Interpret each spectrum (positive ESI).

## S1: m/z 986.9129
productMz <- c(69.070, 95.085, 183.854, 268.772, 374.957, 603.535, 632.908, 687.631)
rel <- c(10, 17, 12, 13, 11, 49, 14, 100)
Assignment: [M+NH4]+ of TG 60:3, C63H116O6 (rule-based lipid annotation).
Peak formulas, by exact mass: 687.631 C45H83O4+; 603.535 C39H71O4+; 95.085 C7H11+; 69.070 C5H9+

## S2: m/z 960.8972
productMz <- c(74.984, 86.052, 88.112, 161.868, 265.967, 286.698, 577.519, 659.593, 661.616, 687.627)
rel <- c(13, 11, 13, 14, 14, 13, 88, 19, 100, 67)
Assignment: Composition C61H118NO6+; not identified further. Likely class: Glycerolipids. Estimated probability 1.00.
Peak formulas, by exact mass: 687.627 C45H83O4+; 661.616 C43H81O4+; 577.519 C37H69O4+

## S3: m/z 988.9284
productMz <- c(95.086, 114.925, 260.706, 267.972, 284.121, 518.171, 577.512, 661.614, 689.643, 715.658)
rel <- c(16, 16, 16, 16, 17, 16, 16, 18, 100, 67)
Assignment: Tentative composition C63H122NO6+.
Peak formulas, by exact mass: 715.658 C47H87O4+; 689.643 C45H85O4+; 661.614 C43H81O4+; 95.086 C7H11+

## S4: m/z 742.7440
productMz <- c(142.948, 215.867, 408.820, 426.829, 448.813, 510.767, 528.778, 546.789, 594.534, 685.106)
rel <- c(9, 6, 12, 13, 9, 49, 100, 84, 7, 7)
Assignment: Not annotated.

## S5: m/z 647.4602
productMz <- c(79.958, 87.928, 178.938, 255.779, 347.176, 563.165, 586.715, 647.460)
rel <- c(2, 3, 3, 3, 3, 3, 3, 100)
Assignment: Unassigned.

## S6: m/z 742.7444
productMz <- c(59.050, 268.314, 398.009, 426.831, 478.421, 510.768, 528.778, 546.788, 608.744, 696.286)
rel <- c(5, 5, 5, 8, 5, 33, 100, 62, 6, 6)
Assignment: No annotation.

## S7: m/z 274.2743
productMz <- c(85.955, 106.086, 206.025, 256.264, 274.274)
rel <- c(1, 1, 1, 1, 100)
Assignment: Composition C16H36NO2+; not identified further. Estimated probability 0.97.
Ranked candidates: Lauryldiethanolamine, CCCCCCCCCCCCN(CCO)CCO as [M+H]+, p=0.13; Methyl pentadecanoate, CCCCCCCCCCCCCCC(=O)OC as [M+NH4]+, p=0.04; not listed, p=0.83
Peak formulas, by exact mass: 274.274 C16H36NO2+ precursor; 256.264 C16H34NO+ loss of H2O; 106.086 C4H12NO2+ loss of C12H24

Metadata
Sample origin: Homo sapiens
Instrument: Thermo Q Exactive Orbitrap
Sample: strain: LNCaP AI; extract: butanol-methanol (1:1); material: LNCaP AI cells; method: positive polarity, reversed-phase C18; chromatography: Reversed phase; Acquity CSH C18 (100 x 2.1mm, 1.7um)
Study: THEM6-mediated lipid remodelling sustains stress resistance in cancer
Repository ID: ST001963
